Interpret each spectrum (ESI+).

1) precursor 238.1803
top (>70%): 168.1385 [C10H18NO+ loss of C4H6O]
mid (10-30%): 238.1799 [C14H24NO2+ precursor] 71.0495 [C4H7O+]
low (<10%): 169.1425 112.0758 [C6H10NO+] 111.0807 109.0649 [C7H9O+] 98.0601 [C5H8NO+] 95.0856 [C7H11+] 81.0703
Interpretation: The ion is C14H24NO2+. Confidence 0.98. Retention time: 202 s.

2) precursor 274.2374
top (>70%): 86.0966 [C5H12N+]
high (30-70%): 160.1334 [C8H18NO2+] 133.1014 105.0700 [C8H9+] 99.0443 [C5H7O2+]
mid (10-30%): 256.2271 [C15H30NO2+ loss of H2O] 149.0965 [C10H13O+] 135.0806 [C9H11O+] 123.0804 [C8H11O+] 121.0648 [C8H9O+]
Interpretation: Tentative composition C15H32NO3+. Another ion of the same compound would help confirm this. Confidence 0.80. Retention time: 179 s.

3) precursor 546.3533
top (>70%): 184.0734 [C5H15NO4P+] 104.1070 [C5H14NO+]
mid (10-30%): 546.3525 [C28H53NO7P+ precursor] 207.9983 86.0966 [C5H12N+]
low (<10%): 227.1276 [C12H19O4+] 125.0962 120.9662 95.0856 [C7H11+] 81.0701 [C6H9+]
Interpretation: Fragments are those of a lysophosphatidylcholine. Mass fits LPC 20:3, C28H52NO7P, as [M+H]+. Retention time: 308 s.

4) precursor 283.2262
top (>70%): 265.2161 [C17H29O2+ loss of H2O] 95.0856 [C7H11+]
high (30-70%): 242.2844 121.1012 109.1013 [C8H13+] 107.0855 [C8H11+] 99.0806 [C6H11O+] 81.0701 [C6H9+] 71.0859 [C5H11+] 67.0546 [C5H7+]
Interpretation: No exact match. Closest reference: FA 16:1 ([M+H-H2O]+ 237.2213), shifted by +46.0055 (+CH2O2). That gives C17H31O3+. The formula is firmer than the structure. Retention time: 275 s.

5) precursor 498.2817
top (>70%): 313.2733 [C19H37O3+]
mid (10-30%): 95.0856 [C7H11+] 85.1013 [C6H13+] 71.0859 [C5H11+] 57.0704 [C4H9+]
low (<10%): 314.2766 109.1013 [C8H13+] 83.0857 [C6H11+] 81.0701 [C6H9+] 57.0340 [C3H5O+]
Interpretation: The ion is C22H45NO9P+. Class: Glycerophospholipids. Confidence 1.00. Retention time: 301 s.

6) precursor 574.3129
top (>70%): 389.3055 [C25H41O3+]
mid (10-30%): 121.1012 107.0856 [C8H11+] 105.0700 [C8H9+] 95.0856 [C7H11+] 93.0700 [C7H9+] 91.0543 [C7H7+] 81.0701 [C6H9+] 79.0545 [C6H7+] 67.0546 [C5H7+]
Interpretation: The ion is C28H49NO9P+. Class: Glycerophospholipids. Confidence 0.99. Retention time: 307 s.

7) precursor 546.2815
top (>70%): 184.0734
high (30-70%): 207.9983 [C3H8NNaO6P+] 104.1070 [C5H14NO+]
mid (10-30%): 339.2898 [C21H39O3+] 120.9662 86.0965 [C5H12N+]
low (<10%): 125.0961 124.9999 95.0855 [C7H11+] 81.0701 [C6H9+]
Interpretation: The ion is C24H46NNaO9P+. Class: Glycerophospholipids. Another ion of the same compound would help confirm this. Confidence 0.91. Retention time: 307 s.

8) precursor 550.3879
top (>70%): 184.0734 [C5H15NO4P+]
high (30-70%): 104.1070 [C5H14NO+]
mid (10-30%): 86.0966 [C5H12N+]
low (<10%): 550.3908 [C28H57NO7P+ precursor] 532.3760 124.9999 [C2H6O4P+] 60.0813 [C3H10N+]
Interpretation: LPC 20:1, C28H56NO7P, [M+H]+; lysophosphatidylcholine by its class-specific fragments. The chain is known only by its carbons and double bonds. Retention time: 325 s.

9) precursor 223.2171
top (>70%): 223.2173 [C14H27N2+ precursor] 206.1906 [C14H24N+ loss of NH3]
high (30-70%): 181.0861 86.0966 [C5H12N+]
mid (10-30%): 138.1278 [C9H16N+ loss of C5H11N] 136.1122 [C9H14N+ loss of C5H13N]
low (<10%): 207.1940 182.0896 150.1279 [C10H16N+ loss of C4H11N] 84.0810 [C5H10N+]
Interpretation: Likely formula C14H26N2 ([M+H]+, ion C14H27N2+). Confidence 0.94. Retention time: 232 s.

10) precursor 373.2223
top (>70%): 211.1696 [C13H23O2+] 135.1169 [C10H15+]
high (30-70%): 193.1588 [C13H21O+] 175.1483 [C13H19+] 119.0856 [C9H11+] 109.1013 [C8H13+]
mid (10-30%): 137.0961 [C9H13O+] 133.1012 95.0856 [C7H11+] 86.0966
Interpretation: [M+H]+ of C19H32O7; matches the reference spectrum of CC1=C(CCC(C)OC2OC(CO)C(O)C(O)C2O)C(C)(C)CC(=O)C1. Ambiguous: 3,5,5-Trimethyl-4-[3-(beta-D-glucopyranosyloxy)butyl]-2-cyclohexene-1-one (CC1=CC(=O)CC(C)(C)C1CCC(C)OC1OC(CO)C(O)C(O)C1O) fits too. Retention time: 167 s.

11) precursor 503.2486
top (>70%): 133.1013
high (30-70%): 209.1538 [C13H21O2+] 191.1432 [C13H19O+] 137.0962 [C9H13O+]
mid (10-30%): 149.1326 [C11H17+]
low (<10%): 181.0497 [C9H9O4+] 173.1327 [C13H17+] 165.1275 [C11H17O+] 135.0804 [C9H11O+] 107.0856 [C8H11+]
Interpretation: The ion is C24H39O11+. Class: Fatty Acyls. Confidence 1.00. Retention time: 151 s.

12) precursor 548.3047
top (>70%): 191.1796 [C14H23+]
high (30-70%): 219.1747 [C15H23O+] 133.0497 [C5H9O4+] 115.0391 [C5H7O3+] 109.1013 [C8H13+] 97.0285 [C5H5O2+] 95.0857 [C7H11+] 85.0286 [C4H5O2+] 81.0701 [C6H9+] 73.0288 [C3H5O2+]
Interpretation: Likely formula C26H42O11 ([M+NH4]+, ion C26H46NO11+). Class: Prenol lipids. Confidence 0.99. Retention time: 262 s.

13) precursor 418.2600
top (>70%): 167.1069 [C10H15O2+]
high (30-70%): 179.1432 [C12H19O+] 161.1328 [C12H17+] 122.0271 [C3H8NO2S+] 107.0857 [C8H11+] 95.0857 [C7H11+]
mid (10-30%): 125.0962 119.0857 [C9H11+] 97.1013 [C7H13+] 81.0702 [C6H9+]
Interpretation: Likely formula C21H39NO5S ([M+H]+, ion C21H40NO5S+). Confidence 0.93. Retention time: 237 s.

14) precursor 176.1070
top (>70%): 105.0700 [C8H9+ loss of C3H5NO]
high (30-70%): 176.1071 [C11H14NO+ precursor]
mid (10-30%): 141.0490 130.0652 [C9H8N+ loss of C2H6O]
low (<10%): 158.0966 [C11H12N+ loss of H2O] 132.0437 [C8H6NO+ loss of C3H8] 127.0516 106.0732 91.0543 [C7H7+ loss of C4H7NO] 56.9653
Interpretation: The ion is C11H14NO+. Confidence 1.00. Retention time: 172 s.

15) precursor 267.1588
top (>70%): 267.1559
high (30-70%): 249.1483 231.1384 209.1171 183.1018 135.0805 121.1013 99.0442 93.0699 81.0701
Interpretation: No confident match or formula. Retention time: 200 s.

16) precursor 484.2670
top (>70%): 299.2577 [C18H35O3+]
mid (10-30%): 95.0856 [C7H11+] 71.0859 [C5H11+] 57.0704 [C4H9+]
low (<10%): 300.2610 109.1013 [C8H13+] 85.1014 [C6H13+] 83.0857 [C6H11+] 81.0701 [C6H9+] 69.0703 [C5H9+]
Interpretation: The ion is C21H43NO9P+. Class: Glycerophospholipids. Confidence 1.00. Retention time: 288 s.

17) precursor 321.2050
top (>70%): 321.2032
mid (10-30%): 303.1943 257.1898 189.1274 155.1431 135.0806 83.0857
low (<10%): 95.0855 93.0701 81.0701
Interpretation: Unknown. Retention time: 250 s.

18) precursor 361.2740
top (>70%): 119.0856 [C9H11+] 95.0857 [C7H11+] 93.0700 [C7H9+] 91.0543 [C7H7+] 81.0701 [C6H9+] 67.0547 [C5H7+]
high (30-70%): 109.1013 [C8H13+] 107.0857 [C8H11+] 105.0700 [C8H9+] 79.0545 [C6H7+]
Interpretation: The ion is C23H37O3+. Confidence 1.00. Retention time: 296 s.

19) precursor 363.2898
top (>70%): 109.1013 [C8H13+] 95.0856 [C7H11+] 81.0701 [C6H9+]
high (30-70%): 149.1327 [C11H17+] 135.1169 [C10H15+] 125.0962 121.1013 107.0856 [C8H11+] 93.0700 [C7H9+] 69.0703 [C5H9+]
Interpretation: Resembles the [M+H]+ spectrum of FA 18:4 ethyl ester (m/z 305.2475); the precursor differs by +C3H6O. Ion C23H39O3+, neutral C23H38O3. The link is tentative. Retention time: 322 s.

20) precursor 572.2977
top (>70%): 387.2898 [C25H39O3+]
mid (10-30%): 119.0856 [C9H11+] 107.0856 [C8H11+] 105.0700 [C8H9+] 95.0856 [C7H11+] 93.0700 [C7H9+] 91.0543 [C7H7+] 81.0701 [C6H9+] 79.0545 [C6H7+] 67.0546 [C5H7+]
Interpretation: The ion is C28H47NO9P+. Class: Glycerophospholipids. Confidence 0.93. Retention time: 300 s.

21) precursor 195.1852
top (>70%): 72.0812 [C4H10N+]
high (30-70%): 178.1593 [C12H20N+ loss of NH3] 124.1122 [C8H14N+ loss of C4H9N]
mid (10-30%): 195.1844 [C12H23N2+ precursor] 122.0966 [C8H12N+ loss of C4H11N] 81.0701 [C6H9+]
low (<10%): 135.1169 [C10H15+ loss of C2H8N2] 113.9638 107.0857 [C8H11+ loss of C4H12N2] 69.0703 [C5H9+]
Interpretation: The ion is C12H23N2+. Confidence 1.00. Retention time: 195 s.

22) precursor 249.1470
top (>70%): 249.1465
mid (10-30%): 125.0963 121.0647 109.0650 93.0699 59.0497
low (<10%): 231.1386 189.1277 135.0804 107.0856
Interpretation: Unknown. Retention time: 249 s.

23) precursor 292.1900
top (>70%): 132.0809 [C9H10N+]
high (30-70%): 178.0864 [C10H12NO2+] 105.0700 [C8H9+]
mid (10-30%): 292.1904 [C17H26NO3+ precursor]
low (<10%): 246.1852 179.0900 148.1121 133.0843 106.0734
Interpretation: Likely formula C17H25NO3 ([M+H]+, ion C17H26NO3+). Class: Carboxylic acids and derivatives. Confidence 0.99. Retention time: 202 s.
Structure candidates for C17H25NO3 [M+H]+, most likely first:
- CCCCCC(=O)CC(NCCc1ccccc1)C(=O)O (in silico): 0.21
- something else: 0.79

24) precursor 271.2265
top (>70%): 113.0962 [C7H13O+] 97.1013 [C7H13+] 95.0856 [C7H11+] 85.1013 [C6H13+] 81.0701 [C6H9+] 69.0703 [C5H9+]
high (30-70%): 271.2283 [C16H31O3+ precursor] 109.1013 [C8H13+] 83.0857 [C6H11+] 57.0704 [C4H9+]
Interpretation: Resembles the [M+H-H2O]+ spectrum of FA 18:1;O2 (m/z 297.2424); the precursor differs by -C2H2. That gives C16H31O3+. Treat the relationship as a lead only. Retention time: 314 s.

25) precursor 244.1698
top (>70%): 244.1698 [C16H22NO+ precursor]
high (30-70%): 121.0649 [C8H9O+]
mid (10-30%): 198.1853 189.1123 175.1119 [C12H15O+ loss of C4H7N] 136.0758 [C8H10NO+] 125.0962 124.1122 [C8H14N+] 107.0856 [C8H11+] 70.0655 [C4H8N+]
Interpretation: The ion is C16H22NO+. Confidence 1.00. Retention time: 162 s.

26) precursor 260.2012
top (>70%): 260.2009 [C17H26NO+ precursor] 105.0700 [C8H9+]
mid (10-30%): 216.1749 [C15H22N+ loss of C2H4O] 120.0808 [C8H10N+] 99.0443 95.0856 [C7H11+] 95.0492 [C6H7O+] 81.0702 [C6H9+]
low (<10%): 109.0649 [C7H9O+] 69.0703 [C5H9+]
Interpretation: The ion is C17H26NO+. Confidence 1.00. Retention time: 211 s.

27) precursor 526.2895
top (>70%): 385.2742 [C25H37O3+]
high (30-70%): 93.0700 [C7H9+]
mid (10-30%): 119.0856 [C9H11+] 107.0856 [C8H11+] 105.0700 [C8H9+] 95.0856 [C7H11+] 91.0544 [C7H7+] 81.0701 79.0545 67.0546
Interpretation: [M+H]+ of C27H44NO7P. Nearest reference: LPE 22:6; the fit is partial. (lysophosphatidylethanolamine). Retention time: 301 s.

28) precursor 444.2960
top (>70%): 59.0497 [C3H7O+]
high (30-70%): 107.0856 [C8H11+]
mid (10-30%): 181.1225 [C11H17O2+] 163.1121 [C11H15O+] 133.1013 125.0963 99.0442 [C5H7O2+] 95.0856 [C7H11+] 93.0700 [C7H9+] 81.0701 [C6H9+]
Interpretation: Likely formula C23H38O7 ([M+NH4]+, ion C23H42NO7+). Confidence 0.94. Retention time: 259 s.

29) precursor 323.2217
top (>70%): 259.2054 [C18H27O+ loss of CH2O2 + H2O] 173.1327 [C13H17+]
high (30-70%): 323.2198 [C19H31O4+ precursor] 305.2107 [C19H29O3+ loss of H2O] 305.1739 113.0598 [C6H9O2+]
mid (10-30%): 287.2003 [C19H27O2+ loss of 2 H2O] 241.1953 [C18H25+ loss of CH6O4] 93.0700 [C7H9+] 59.0497 [C3H7O+]
Interpretation: The ion is C19H31O4+. Confidence 0.99. Retention time: 268 s.

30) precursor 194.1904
top (>70%): 194.1905 [C13H24N+ precursor]
mid (10-30%): 86.0966 [C5H12N+] 70.0655 [C4H8N+] 69.0703 [C5H9+]
low (<10%): 152.1436 [C10H18N+ loss of C3H6] 138.1277 [C9H16N+ loss of C4H8] 109.1013 [C8H13+ loss of C5H11N] 107.0856 [C8H11+ loss of C5H13N] 84.0810 [C5H10N+] 71.0859 [C5H11+]
Interpretation: The ion is C13H24N+. Confidence 0.98. Retention time: 201 s.

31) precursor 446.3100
top (>70%): 125.0962
high (30-70%): 393.2655 [C23H37O5+ loss of 2 H2O + NH3] 143.1068 [C8H15O2+] 123.0806 [C8H11O+] 107.0857 [C8H11+] 99.0443 [C5H7O2+] 93.0701 [C7H9+] 85.0650 [C5H9O+] 71.0495 [C4H7O+] 59.0497 [C3H7O+]
Interpretation: Likely formula C23H40O7 ([M+NH4]+, ion C23H44NO7+). Confidence 0.92. Retention time: 218 s.

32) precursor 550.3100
top (>70%): 365.3054 [C23H41O3+]
mid (10-30%): 109.1013 [C8H13+] 97.1013 [C7H13+] 95.0856 [C7H11+] 83.0857 [C6H11+] 81.0701 [C6H9+] 69.0703 [C5H9+] 67.0546 [C5H7+] 55.0548 [C4H7+]
low (<10%): 107.0856 [C8H11+]
Interpretation: The ion is C26H49NO9P+. Class: Glycerophospholipids. Confidence 0.99. Retention time: 310 s.

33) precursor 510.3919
top (>70%): 104.1070 [C5H14NO+]
mid (10-30%): 510.3920 [C26H57NO6P+ precursor] 184.0734 [C5H15NO4P+] 86.0966 [C5H12N+]
low (<10%): 124.9998 [C2H6O4P+] 60.0812 [C3H10N+]
Interpretation: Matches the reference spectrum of LPC O-18:0: C26H56NO6P, ion [M+H]+. (ether lysophosphatidylcholine). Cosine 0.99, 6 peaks. Retention time: 330 s.

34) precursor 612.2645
top (>70%): 151.0392 [C8H7O3+]
mid (10-30%): 313.0914 [C14H17O8+] 265.1434 [C15H21O4+] 169.0497 [C8H9O4+]
low (<10%): 295.0807 [C14H15O7+] 247.1329 [C15H19O3+] 193.0862 139.0390 [C7H7O3+] 123.0442 111.0443 [C6H7O2+]
Interpretation: Likely formula C29H38O13 ([M+NH4]+, ion C29H42NO13+). Confidence 0.96. Retention time: 181 s.
Structure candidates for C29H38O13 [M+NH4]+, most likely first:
- COc1cc(C(=O)OCC2OC(OC3CC4(C)COC(C)(C3)C4(O)C=CC(C)=CC(=O)O)C(O)C(O)C2O)ccc1O: 0.44
- something else: 0.56

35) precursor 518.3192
top (>70%): 104.1070 [C5H14NO+]
high (30-70%): 459.2485 [C21H41NaO7P+ loss of C3H9N]
mid (10-30%): 518.3209 [C24H50NNaO7P+ precursor] 146.9818 [C2H5NaO4P+] 86.0966 [C5H12N+]
low (<10%): 460.2524 313.2729 [C19H37O3+] 109.1013 [C8H13+] 95.0855 [C7H11+] 81.0701 [C6H9+]
Interpretation: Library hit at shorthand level: LPC 16:0 | C24H50NO7P | [M+Na]+. (lysophosphatidylcholine). Retention time: 308 s.

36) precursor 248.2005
top (>70%): 248.2010 [C16H26NO+ precursor] 105.0701 [C8H9+]
mid (10-30%): 230.1907 [C16H24N+ loss of H2O]
low (<10%): 203.0595 185.0488 124.0871 109.1013 [C8H13+] 95.0856 93.0700 81.0702
Interpretation: Likely formula C16H25NO ([M+H]+, ion C16H26NO+). Confidence 0.94. Retention time: 217 s.

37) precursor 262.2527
top (>70%): 262.2528 [C18H32N+ precursor]
high (30-70%): 193.1826
mid (10-30%): 178.1591 [C12H20N+ loss of C6H12] 150.1280 [C10H16N+] 137.1201 112.1122 [C7H14N+] 86.0966 [C5H12N+]
low (<10%): 107.0857 [C8H11+] 81.0701 [C6H9+] 71.0859 [C5H11+]
Interpretation: The ion is C18H32N+. Confidence 0.98. Retention time: 289 s.

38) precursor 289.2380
top (>70%): 235.2057 [C16H27O+ loss of 3 H2O] 217.1954 [C16H25+ loss of H8O4] 95.0856 [C7H11+] 81.0701 [C6H9+] 69.0702 [C5H9+]
high (30-70%): 133.1013 121.0650 [C8H9O+] 109.1013 [C8H13+] 97.1013 [C7H13+] 83.0857 [C6H11+]
Interpretation: Likely formula C16H32O4 ([M+H]+, ion C16H33O4+). Confidence 0.98. Retention time: 272 s.

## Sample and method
Sample origin: Homo sapiens
Acquired on: Q Exactive
Study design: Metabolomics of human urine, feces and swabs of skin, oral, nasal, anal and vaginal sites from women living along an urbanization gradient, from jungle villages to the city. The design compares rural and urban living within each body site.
Clinical group: healthy
Extract: ethanol-water (9:1)
Material: vagina
Method: C18 positive ESI, Q Exactive
Dataset: Amerindians UrbanizationGradient
Accession: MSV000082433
